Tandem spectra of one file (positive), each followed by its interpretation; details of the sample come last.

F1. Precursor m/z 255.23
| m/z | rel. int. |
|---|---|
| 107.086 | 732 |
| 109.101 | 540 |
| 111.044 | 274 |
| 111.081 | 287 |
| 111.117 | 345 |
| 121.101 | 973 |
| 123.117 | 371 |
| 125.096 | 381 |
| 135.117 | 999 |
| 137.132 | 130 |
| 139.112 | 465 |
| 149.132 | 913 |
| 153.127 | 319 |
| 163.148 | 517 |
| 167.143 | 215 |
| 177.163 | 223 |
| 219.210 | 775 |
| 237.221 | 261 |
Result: No confident match or formula. Elutes at 5.4 min.

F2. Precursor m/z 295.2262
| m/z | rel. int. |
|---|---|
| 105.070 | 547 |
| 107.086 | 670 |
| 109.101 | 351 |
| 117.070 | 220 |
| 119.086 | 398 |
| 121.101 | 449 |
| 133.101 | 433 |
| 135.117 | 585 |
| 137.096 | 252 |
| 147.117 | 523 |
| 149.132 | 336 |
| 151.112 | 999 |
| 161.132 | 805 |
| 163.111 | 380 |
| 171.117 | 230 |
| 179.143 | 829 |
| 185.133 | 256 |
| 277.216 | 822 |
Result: Level 3: C18H30O3 | [M+H]+ | FA 18:3;O or isomer. (fatty acid). Elutes at 5.5 min.
Annotated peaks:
- 105.070 = C8H9+
- 107.086 = C8H11+
- 109.101 = C8H13+
- 119.086 = C9H11+
- 133.101 = C10H13+
- 135.117 = C10H15+
- 137.096 = C9H13O+
- 147.117 = C11H15+
- 149.132 = C11H17+
- 151.112 = C10H15O+
- 161.132 = C12H17+
- 163.111 = C11H15O+
- 179.143 = C12H19O+
- 277.216 = C18H29O2+

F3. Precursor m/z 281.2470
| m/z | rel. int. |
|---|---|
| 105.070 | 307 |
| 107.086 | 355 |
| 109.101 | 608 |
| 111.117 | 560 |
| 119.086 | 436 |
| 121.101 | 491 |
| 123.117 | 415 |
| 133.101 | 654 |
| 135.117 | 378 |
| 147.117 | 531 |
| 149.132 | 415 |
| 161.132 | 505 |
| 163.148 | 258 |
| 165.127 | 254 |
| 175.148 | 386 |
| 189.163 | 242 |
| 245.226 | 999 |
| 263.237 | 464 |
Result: [M+H]+ of C18H32O2. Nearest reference: FA 18:2; the fit is partial. Elutes at 5.6 min.
Annotated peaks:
- 105.070 = C8H9+
- 107.086 = C8H11+
- 109.101 = C8H13+
- 111.117 = C8H15+
- 119.086 = C9H11+
- 123.117 = C9H15+
- 133.101 = C10H13+
- 135.117 = C10H15+
- 147.117 = C11H15+
- 149.132 = C11H17+
- 163.148 = C12H19+
- 165.127 = C11H17O+
- 245.226 = C18H29+
- 263.237 = C18H31O+

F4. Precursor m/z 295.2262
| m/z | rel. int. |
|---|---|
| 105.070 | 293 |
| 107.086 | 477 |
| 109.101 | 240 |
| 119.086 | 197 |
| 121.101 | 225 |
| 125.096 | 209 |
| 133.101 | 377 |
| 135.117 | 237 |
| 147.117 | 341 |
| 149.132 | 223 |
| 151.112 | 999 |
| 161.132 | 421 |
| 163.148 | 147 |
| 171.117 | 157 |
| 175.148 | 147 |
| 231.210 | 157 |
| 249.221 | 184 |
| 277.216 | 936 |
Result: Tentative: FA 18:3;O (C18H30O3, [M+H]+). Elutes at 5.6 min.
Annotated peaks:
- 105.070 = C8H9+
- 107.086 = C8H11+
- 109.101 = C8H13+
- 119.086 = C9H11+
- 133.101 = C10H13+
- 135.117 = C10H15+
- 147.117 = C11H15+
- 149.132 = C11H17+
- 151.112 = C10H15O+
- 161.132 = C12H17+
- 163.148 = C12H19+
- 175.148 = C13H19+
- 231.210 = C17H27+
- 249.221 = C17H29O+
- 277.216 = C18H29O2+

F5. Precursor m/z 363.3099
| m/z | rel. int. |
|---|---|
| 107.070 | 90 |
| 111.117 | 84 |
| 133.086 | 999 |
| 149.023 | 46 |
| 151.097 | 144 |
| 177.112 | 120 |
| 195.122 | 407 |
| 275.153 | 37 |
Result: Putatively 3,6,9,12-Tetraoxatetracosan-1-ol (C20H42O5, [M+H]+): CCCCCCCCCCCCOCCOCCOCCOCCO Chain, branch and double-bond positions are not determined. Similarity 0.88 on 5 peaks. Elutes at 5.6 min.
Annotated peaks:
- 151.097 = C6H15O4+
- 195.122 = C8H19O5+

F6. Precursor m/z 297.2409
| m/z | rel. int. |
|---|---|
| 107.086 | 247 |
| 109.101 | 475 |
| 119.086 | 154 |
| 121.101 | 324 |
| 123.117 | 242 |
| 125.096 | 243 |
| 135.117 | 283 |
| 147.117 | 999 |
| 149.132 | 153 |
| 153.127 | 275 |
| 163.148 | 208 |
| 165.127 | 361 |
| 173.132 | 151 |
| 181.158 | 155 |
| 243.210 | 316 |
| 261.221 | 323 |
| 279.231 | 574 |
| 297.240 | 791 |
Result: Level 3: C18H32O3 | [M+H]+ | FA 18:2;O or isomer. Class: fatty acid. Elutes at 5.7 min.
Annotated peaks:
- 107.086 = C8H11+
- 109.101 = C8H13+
- 119.086 = C9H11+
- 123.117 = C9H15+
- 135.117 = C10H15+
- 147.117 = C11H15+
- 149.132 = C11H17+
- 153.127 = C10H17O+
- 163.148 = C12H19+
- 165.127 = C11H17O+
- 181.158 = C12H21O+
- 243.210 = C18H27+
- 261.221 = C18H29O+
- 279.231 = C18H31O2+
- 297.240 = C18H33O3+ (precursor)

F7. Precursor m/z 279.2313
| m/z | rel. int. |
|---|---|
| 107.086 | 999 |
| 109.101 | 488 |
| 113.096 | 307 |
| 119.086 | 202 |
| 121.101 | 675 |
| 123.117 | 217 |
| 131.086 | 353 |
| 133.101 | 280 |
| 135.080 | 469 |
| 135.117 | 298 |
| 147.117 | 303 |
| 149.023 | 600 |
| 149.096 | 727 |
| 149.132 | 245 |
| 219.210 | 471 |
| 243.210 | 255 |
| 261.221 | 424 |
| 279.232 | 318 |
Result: Level 3: C18H30O2 | [M+H]+ | FA 18:3 or isomer. Compound class: fatty acid. May be an in-source fragment of F6. Elutes at 5.7 min.
Annotated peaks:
- 107.086 = C8H11+
- 109.101 = C8H13+
- 119.086 = C9H11+
- 123.117 = C9H15+
- 131.086 = C10H11+
- 133.101 = C10H13+
- 135.080 = C9H11O+
- 135.117 = C10H15+
- 147.117 = C11H15+
- 149.096 = C10H13O+
- 149.132 = C11H17+
- 219.210 = C16H27+
- 243.210 = C18H27+
- 261.221 = C18H29O+
- 279.232 = C18H31O2+ (precursor)

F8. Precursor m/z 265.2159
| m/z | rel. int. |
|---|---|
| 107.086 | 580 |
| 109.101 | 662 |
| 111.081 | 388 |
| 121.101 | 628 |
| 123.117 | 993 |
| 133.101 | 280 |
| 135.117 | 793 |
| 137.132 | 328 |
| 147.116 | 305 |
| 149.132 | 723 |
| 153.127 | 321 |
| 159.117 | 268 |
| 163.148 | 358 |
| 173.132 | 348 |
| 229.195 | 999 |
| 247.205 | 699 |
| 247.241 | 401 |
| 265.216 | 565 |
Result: Unknown. Elutes at 5.7 min.

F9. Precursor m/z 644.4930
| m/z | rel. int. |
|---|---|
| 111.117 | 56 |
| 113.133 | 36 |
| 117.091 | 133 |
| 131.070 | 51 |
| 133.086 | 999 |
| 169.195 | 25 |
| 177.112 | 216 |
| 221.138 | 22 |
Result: No annotation. Elutes at 5.7 min.

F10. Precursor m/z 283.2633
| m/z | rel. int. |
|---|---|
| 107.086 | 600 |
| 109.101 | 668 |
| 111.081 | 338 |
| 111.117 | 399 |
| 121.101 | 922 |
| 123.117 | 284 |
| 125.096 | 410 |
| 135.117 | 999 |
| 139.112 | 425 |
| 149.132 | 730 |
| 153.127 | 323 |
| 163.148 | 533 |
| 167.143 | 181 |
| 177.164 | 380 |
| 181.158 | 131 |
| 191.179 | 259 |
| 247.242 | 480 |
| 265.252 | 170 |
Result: [M+H]+ of C18H34O2. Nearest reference: FA 18:1; the fit is partial. (fatty acid). Elutes at 5.8 min.
Annotated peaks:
- 107.086 = C8H11+
- 109.101 = C8H13+
- 111.081 = C7H11O+
- 111.117 = C8H15+
- 123.117 = C9H15+
- 125.096 = C8H13O+
- 135.117 = C10H15+
- 139.112 = C9H15O+
- 149.132 = C11H17+
- 153.127 = C10H17O+
- 167.143 = C11H19O+
- 181.158 = C12H21O+
- 247.242 = C18H31+
- 265.252 = C18H33O+

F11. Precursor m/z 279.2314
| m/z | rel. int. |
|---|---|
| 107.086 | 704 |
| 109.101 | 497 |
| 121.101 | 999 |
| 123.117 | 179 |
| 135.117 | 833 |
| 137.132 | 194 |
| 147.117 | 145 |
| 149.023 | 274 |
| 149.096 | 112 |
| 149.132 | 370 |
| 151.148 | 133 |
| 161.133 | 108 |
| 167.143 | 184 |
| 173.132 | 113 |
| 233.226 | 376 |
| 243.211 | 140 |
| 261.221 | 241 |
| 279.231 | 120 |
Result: Tentative: FA 18:3 (C18H30O2, [M+H]+). Class: fatty acid. Elutes at 5.9 min.
Annotated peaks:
- 107.086 = C8H11+
- 109.101 = C8H13+
- 123.117 = C9H15+
- 135.117 = C10H15+
- 137.132 = C10H17+
- 147.117 = C11H15+
- 149.096 = C10H13O+
- 149.132 = C11H17+
- 151.148 = C11H19+
- 161.133 = C12H17+
- 233.226 = C17H29+
- 243.211 = C18H27+
- 261.221 = C18H29O+
- 279.231 = C18H31O2+ (precursor)

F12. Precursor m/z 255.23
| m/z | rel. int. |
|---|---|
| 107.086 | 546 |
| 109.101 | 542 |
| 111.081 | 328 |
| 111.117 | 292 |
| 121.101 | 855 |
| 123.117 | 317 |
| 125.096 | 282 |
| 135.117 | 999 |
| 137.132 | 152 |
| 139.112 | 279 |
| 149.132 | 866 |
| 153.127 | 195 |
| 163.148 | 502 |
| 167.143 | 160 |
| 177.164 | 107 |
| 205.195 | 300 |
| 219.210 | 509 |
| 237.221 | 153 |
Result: Level 3: C16H30O2 | [M+H]+ | FA 16:1 or isomer. Double-bond position and branching are not determined. Class: fatty acid. Elutes at 6.0 min.
Annotated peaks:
- 107.086 = C8H11+
- 109.101 = C8H13+
- 111.081 = C7H11O+
- 111.117 = C8H15+
- 123.117 = C9H15+
- 125.096 = C8H13O+
- 135.117 = C10H15+
- 137.132 = C10H17+
- 139.112 = C9H15O+
- 153.127 = C10H17O+
- 167.143 = C11H19O+
- 177.164 = C13H21+

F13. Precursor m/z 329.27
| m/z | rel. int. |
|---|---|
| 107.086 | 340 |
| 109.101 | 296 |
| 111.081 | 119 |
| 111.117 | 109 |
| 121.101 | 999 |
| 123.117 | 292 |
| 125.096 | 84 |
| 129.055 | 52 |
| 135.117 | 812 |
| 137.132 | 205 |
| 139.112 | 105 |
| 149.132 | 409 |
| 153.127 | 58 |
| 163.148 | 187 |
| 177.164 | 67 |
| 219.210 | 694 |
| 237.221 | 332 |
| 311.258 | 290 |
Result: Tentative: MG 16:1 (C19H36O4, [M+H]+). Class: monoacylglycerol. Elutes at 6.0 min.
Annotated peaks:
- 107.086 = C8H11+
- 109.101 = C8H13+
- 111.081 = C7H11O+
- 111.117 = C8H15+
- 123.117 = C9H15+
- 125.096 = C8H13O+
- 135.117 = C10H15+
- 137.132 = C10H17+
- 139.112 = C9H15O+
- 149.132 = C11H17+
- 163.148 = C12H19+
- 177.164 = C13H21+
- 219.210 = C16H27+
- 237.221 = C16H29O+
- 311.258 = C19H35O3+

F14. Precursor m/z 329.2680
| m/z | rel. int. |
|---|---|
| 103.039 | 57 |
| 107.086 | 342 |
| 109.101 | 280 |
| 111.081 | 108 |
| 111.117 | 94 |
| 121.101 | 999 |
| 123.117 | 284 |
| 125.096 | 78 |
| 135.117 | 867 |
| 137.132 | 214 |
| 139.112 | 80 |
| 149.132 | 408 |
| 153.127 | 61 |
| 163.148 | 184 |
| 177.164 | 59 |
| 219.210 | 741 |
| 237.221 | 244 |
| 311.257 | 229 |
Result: [M+H]+ of C19H36O4. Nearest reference: MG 16:1; the fit is partial. Double-bond position and branching are not determined. (monoacylglycerol). Elutes at 6.1 min.
Annotated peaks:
- 107.086 = C8H11+
- 109.101 = C8H13+
- 111.081 = C7H11O+
- 111.117 = C8H15+
- 123.117 = C9H15+
- 125.096 = C8H13O+
- 135.117 = C10H15+
- 137.132 = C10H17+
- 139.112 = C9H15O+
- 149.132 = C11H17+
- 163.148 = C12H19+
- 177.164 = C13H21+
- 219.210 = C16H27+
- 237.221 = C16H29O+
- 311.257 = C19H35O3+

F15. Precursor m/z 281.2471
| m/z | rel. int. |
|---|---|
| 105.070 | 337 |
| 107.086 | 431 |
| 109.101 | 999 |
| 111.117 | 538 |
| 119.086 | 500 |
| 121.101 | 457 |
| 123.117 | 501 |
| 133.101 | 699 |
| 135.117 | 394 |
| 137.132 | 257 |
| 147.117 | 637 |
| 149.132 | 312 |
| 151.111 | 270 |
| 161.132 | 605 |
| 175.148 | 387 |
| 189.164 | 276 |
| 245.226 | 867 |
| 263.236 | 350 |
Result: Tentative: FA 18:2 (C18H32O2, [M+H]+). Elutes at 6.1 min.
Annotated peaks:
- 105.070 = C8H9+
- 107.086 = C8H11+
- 109.101 = C8H13+
- 111.117 = C8H15+
- 119.086 = C9H11+
- 123.117 = C9H15+
- 133.101 = C10H13+
- 135.117 = C10H15+
- 137.132 = C10H17+
- 147.117 = C11H15+
- 149.132 = C11H17+
- 151.111 = C10H15O+
- 245.226 = C18H29+
- 263.236 = C18H31O+

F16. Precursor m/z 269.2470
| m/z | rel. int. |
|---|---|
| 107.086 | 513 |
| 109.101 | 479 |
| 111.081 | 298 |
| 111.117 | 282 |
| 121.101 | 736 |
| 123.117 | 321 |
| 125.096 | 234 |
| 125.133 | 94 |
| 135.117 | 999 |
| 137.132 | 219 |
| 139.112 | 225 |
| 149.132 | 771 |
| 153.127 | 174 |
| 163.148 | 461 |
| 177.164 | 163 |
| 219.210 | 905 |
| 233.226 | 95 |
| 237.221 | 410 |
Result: C17H32O2, [M+H]+: FA 16:1 methyl ester or an isomer (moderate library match). Belongs to fatty acid ester. Elutes at 6.2 min.
Annotated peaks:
- 107.086 = C8H11+
- 109.101 = C8H13+
- 111.081 = C7H11O+
- 111.117 = C8H15+
- 123.117 = C9H15+
- 125.096 = C8H13O+
- 125.133 = C9H17+
- 135.117 = C10H15+
- 137.132 = C10H17+
- 139.112 = C9H15O+
- 153.127 = C10H17O+
- 219.210 = C16H27+
- 237.221 = C16H29O+

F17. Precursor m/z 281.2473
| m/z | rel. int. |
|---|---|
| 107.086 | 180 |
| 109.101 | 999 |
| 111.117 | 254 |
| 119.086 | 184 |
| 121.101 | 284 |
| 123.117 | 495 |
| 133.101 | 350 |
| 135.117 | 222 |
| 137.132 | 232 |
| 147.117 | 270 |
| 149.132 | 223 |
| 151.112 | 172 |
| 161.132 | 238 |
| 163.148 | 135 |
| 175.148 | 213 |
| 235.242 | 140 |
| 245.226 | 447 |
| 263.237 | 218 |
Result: C18H32O2, [M+H]+: FA 18:2 or an isomer (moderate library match). Belongs to fatty acid. Elutes at 6.2 min.
Annotated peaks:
- 107.086 = C8H11+
- 109.101 = C8H13+
- 111.117 = C8H15+
- 119.086 = C9H11+
- 123.117 = C9H15+
- 133.101 = C10H13+
- 135.117 = C10H15+
- 137.132 = C10H17+
- 147.117 = C11H15+
- 149.132 = C11H17+
- 151.112 = C10H15O+
- 163.148 = C12H19+
- 245.226 = C18H29+
- 263.237 = C18H31O+

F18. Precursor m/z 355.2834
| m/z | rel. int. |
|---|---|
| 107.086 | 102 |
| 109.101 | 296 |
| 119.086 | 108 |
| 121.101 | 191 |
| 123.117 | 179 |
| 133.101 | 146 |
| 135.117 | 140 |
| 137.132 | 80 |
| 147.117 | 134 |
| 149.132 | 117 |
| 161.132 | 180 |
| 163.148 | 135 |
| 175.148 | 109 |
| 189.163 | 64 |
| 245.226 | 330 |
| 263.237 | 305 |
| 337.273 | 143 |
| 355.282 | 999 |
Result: Level 3: C21H38O4 | [M+H]+ | MG 18:2 or isomer. Elutes at 6.3 min.
Annotated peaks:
- 107.086 = C8H11+
- 109.101 = C8H13+
- 119.086 = C9H11+
- 123.117 = C9H15+
- 133.101 = C10H13+
- 135.117 = C10H15+
- 137.132 = C10H17+
- 147.117 = C11H15+
- 149.132 = C11H17+
- 161.132 = C12H17+
- 163.148 = C12H19+
- 175.148 = C13H19+
- 189.163 = C14H21+
- 245.226 = C18H29+
- 263.237 = C18H31O+
- 337.273 = C21H37O3+
- 355.282 = C21H39O4+ (precursor)

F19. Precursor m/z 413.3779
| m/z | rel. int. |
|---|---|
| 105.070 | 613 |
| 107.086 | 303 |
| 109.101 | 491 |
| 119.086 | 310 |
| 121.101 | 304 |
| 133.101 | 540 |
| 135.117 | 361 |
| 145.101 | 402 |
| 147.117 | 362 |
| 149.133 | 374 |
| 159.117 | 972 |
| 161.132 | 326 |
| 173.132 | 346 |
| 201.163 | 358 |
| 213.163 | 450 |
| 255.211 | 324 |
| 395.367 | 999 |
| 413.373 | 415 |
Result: Not annotated. Elutes at 6.4 min.

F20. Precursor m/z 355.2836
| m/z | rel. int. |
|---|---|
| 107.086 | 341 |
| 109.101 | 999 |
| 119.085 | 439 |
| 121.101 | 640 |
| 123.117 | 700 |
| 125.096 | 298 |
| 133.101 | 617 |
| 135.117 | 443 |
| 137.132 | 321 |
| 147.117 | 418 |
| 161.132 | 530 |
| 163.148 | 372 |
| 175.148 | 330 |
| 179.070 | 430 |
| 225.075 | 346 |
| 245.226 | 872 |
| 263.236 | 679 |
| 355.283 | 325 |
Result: C21H38O4, [M+H]+: MG 18:2 or an isomer (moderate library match). Elutes at 6.4 min.
Annotated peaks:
- 107.086 = C8H11+
- 109.101 = C8H13+
- 119.085 = C9H11+
- 123.117 = C9H15+
- 133.101 = C10H13+
- 135.117 = C10H15+
- 137.132 = C10H17+
- 147.117 = C11H15+
- 161.132 = C12H17+
- 163.148 = C12H19+
- 175.148 = C13H19+
- 245.226 = C18H29+
- 263.236 = C18H31O+
- 355.283 = C21H39O4+ (precursor)

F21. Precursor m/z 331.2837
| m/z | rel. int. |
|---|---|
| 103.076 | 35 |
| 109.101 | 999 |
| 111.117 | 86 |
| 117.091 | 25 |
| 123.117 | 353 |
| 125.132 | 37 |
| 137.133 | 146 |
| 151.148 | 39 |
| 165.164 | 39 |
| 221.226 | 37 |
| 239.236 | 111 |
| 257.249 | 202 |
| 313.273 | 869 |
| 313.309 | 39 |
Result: [M+H]+ of C19H38O4. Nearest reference: MG 16:0; the fit is partial. Compound class: monoacylglycerol. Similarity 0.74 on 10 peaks. Elutes at 6.4 min.
Annotated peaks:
- 109.101 = C8H13+
- 111.117 = C8H15+
- 123.117 = C9H15+
- 125.132 = C9H17+
- 137.133 = C10H17+
- 151.148 = C11H19+
- 165.164 = C12H21+
- 221.226 = C16H29+
- 239.236 = C16H31O+
- 257.249 = C16H33O2+
- 313.273 = C19H37O3+

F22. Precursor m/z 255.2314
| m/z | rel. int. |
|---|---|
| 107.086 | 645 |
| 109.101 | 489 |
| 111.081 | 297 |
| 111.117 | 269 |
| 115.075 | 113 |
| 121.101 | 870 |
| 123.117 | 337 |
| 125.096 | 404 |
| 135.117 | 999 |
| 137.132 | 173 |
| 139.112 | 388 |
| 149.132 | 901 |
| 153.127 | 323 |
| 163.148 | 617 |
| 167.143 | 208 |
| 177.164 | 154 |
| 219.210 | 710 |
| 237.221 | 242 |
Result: Level 3: C16H30O2 | [M+H]+ | FA 16:1 or isomer. Elutes at 6.4 min.
Annotated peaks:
- 107.086 = C8H11+
- 109.101 = C8H13+
- 111.081 = C7H11O+
- 111.117 = C8H15+
- 115.075 = C6H11O2+
- 123.117 = C9H15+
- 125.096 = C8H13O+
- 135.117 = C10H15+
- 137.132 = C10H17+
- 139.112 = C9H15O+
- 153.127 = C10H17O+
- 167.143 = C11H19O+
- 177.164 = C13H21+

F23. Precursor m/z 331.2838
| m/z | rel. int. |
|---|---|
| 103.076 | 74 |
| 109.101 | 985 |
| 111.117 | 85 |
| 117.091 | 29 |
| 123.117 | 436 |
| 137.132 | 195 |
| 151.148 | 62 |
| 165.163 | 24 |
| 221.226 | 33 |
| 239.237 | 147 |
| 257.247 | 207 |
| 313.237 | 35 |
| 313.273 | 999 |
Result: Tentative: MG 16:0 (C19H38O4, [M+H]+). (monoacylglycerol). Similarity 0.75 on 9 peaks. Elutes at 6.5 min.
Annotated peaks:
- 109.101 = C8H13+
- 111.117 = C8H15+
- 123.117 = C9H15+
- 137.132 = C10H17+
- 151.148 = C11H19+
- 165.163 = C12H21+
- 221.226 = C16H29+
- 239.237 = C16H31O+
- 257.247 = C16H33O2+
- 313.273 = C19H37O3+

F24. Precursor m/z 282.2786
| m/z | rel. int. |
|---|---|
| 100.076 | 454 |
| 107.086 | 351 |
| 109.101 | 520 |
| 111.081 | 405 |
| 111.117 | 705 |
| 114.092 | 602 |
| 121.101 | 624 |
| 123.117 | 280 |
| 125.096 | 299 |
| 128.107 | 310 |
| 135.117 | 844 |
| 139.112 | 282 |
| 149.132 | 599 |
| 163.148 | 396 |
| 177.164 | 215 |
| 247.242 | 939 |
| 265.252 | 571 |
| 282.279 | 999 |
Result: C18H35NO, [M+H]+: FA 18:1 amide or an isomer (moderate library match). Elutes at 6.5 min.
Annotated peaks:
- 100.076 = C5H10NO+
- 107.086 = C8H11+
- 109.101 = C8H13+
- 111.081 = C7H11O+
- 111.117 = C8H15+
- 114.092 = C6H12NO+
- 123.117 = C9H15+
- 125.096 = C8H13O+
- 128.107 = C7H14NO+
- 135.117 = C10H15+
- 139.112 = C9H15O+
- 149.132 = C11H17+
- 247.242 = C18H31+
- 265.252 = C18H33O+
- 282.279 = C18H36NO+ (precursor)

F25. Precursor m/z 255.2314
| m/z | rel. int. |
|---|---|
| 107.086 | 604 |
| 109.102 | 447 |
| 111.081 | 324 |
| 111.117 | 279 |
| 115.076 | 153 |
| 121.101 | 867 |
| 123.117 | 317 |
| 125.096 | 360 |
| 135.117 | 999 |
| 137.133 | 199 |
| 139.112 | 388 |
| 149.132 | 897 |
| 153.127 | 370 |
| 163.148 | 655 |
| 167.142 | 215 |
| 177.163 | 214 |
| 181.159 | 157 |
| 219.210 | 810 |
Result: C16H30O2, [M+H]+: FA 16:1 or an isomer (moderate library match). (fatty acid). Elutes at 6.5 min.
Annotated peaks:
- 107.086 = C8H11+
- 109.102 = C8H13+
- 111.081 = C7H11O+
- 111.117 = C8H15+
- 123.117 = C9H15+
- 125.096 = C8H13O+
- 135.117 = C10H15+
- 137.133 = C10H17+
- 139.112 = C9H15O+
- 153.127 = C10H17O+
- 167.142 = C11H19O+
- 177.163 = C13H21+

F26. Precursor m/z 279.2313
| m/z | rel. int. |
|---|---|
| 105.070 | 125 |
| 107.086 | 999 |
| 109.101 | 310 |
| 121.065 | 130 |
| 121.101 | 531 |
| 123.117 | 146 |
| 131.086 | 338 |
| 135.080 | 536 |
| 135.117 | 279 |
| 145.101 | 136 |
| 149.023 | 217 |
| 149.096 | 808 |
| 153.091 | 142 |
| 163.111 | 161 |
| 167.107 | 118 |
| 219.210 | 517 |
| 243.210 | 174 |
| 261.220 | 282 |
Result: [M+H]+ of C18H30O2. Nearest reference: FA 18:3; the fit is partial. Double-bond position and branching are not determined. Elutes at 6.6 min.
Annotated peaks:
- 105.070 = C8H9+
- 107.086 = C8H11+
- 109.101 = C8H13+
- 123.117 = C9H15+
- 131.086 = C10H11+
- 135.080 = C9H11O+
- 135.117 = C10H15+
- 145.101 = C11H13+
- 149.096 = C10H13O+
- 153.091 = C9H13O2+
- 163.111 = C11H15O+
- 167.107 = C10H15O2+
- 219.210 = C16H27+
- 243.210 = C18H27+
- 261.220 = C18H29O+

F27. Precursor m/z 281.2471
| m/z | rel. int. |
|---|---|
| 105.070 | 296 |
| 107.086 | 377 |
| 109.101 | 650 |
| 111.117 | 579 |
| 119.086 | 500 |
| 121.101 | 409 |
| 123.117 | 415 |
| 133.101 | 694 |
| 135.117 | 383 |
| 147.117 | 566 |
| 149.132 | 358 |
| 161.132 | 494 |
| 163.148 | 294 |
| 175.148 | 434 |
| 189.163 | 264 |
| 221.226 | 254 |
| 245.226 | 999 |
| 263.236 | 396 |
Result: Tentative: FA 18:2 (C18H32O2, [M+H]+). Elutes at 6.6 min.
Annotated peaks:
- 105.070 = C8H9+
- 107.086 = C8H11+
- 109.101 = C8H13+
- 111.117 = C8H15+
- 119.086 = C9H11+
- 123.117 = C9H15+
- 133.101 = C10H13+
- 135.117 = C10H15+
- 147.117 = C11H15+
- 149.132 = C11H17+
- 163.148 = C12H19+
- 221.226 = C16H29+
- 245.226 = C18H29+
- 263.236 = C18H31O+

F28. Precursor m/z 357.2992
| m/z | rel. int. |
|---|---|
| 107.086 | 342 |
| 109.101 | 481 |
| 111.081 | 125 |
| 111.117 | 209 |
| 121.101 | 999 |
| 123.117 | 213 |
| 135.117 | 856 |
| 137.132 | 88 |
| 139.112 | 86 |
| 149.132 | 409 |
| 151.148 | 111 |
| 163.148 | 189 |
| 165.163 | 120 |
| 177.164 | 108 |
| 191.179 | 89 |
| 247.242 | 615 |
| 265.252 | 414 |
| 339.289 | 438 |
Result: C21H40O4, [M+H]+: MG 18:1 or an isomer (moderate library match). The chain is known only by its carbons and double bonds. Elutes at 6.6 min.
Annotated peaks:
- 107.086 = C8H11+
- 109.101 = C8H13+
- 111.081 = C7H11O+
- 111.117 = C8H15+
- 123.117 = C9H15+
- 135.117 = C10H15+
- 137.132 = C10H17+
- 139.112 = C9H15O+
- 149.132 = C11H17+
- 151.148 = C11H19+
- 163.148 = C12H19+
- 165.163 = C12H21+
- 177.164 = C13H21+
- 191.179 = C14H23+
- 247.242 = C18H31+
- 265.252 = C18H33O+
- 339.289 = C21H39O3+

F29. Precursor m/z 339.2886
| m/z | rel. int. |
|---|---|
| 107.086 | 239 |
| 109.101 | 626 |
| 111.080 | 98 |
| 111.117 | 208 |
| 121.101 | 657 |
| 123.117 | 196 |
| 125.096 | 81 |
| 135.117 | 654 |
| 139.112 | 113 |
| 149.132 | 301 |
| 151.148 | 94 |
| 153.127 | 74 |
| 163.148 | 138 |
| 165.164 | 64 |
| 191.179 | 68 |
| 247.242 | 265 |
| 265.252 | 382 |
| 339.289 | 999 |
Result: Unassigned. Elutes at 6.6 min.

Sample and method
Organisms in the study include: Homo sapiens, Felis catus
Acquired on: qExactive
Study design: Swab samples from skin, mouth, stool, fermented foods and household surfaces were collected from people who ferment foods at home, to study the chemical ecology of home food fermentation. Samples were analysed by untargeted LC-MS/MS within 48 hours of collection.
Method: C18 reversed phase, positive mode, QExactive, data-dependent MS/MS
Extract: 70% methanol swab extract
Data set: Fermentation Festival Samples GNPS
Repository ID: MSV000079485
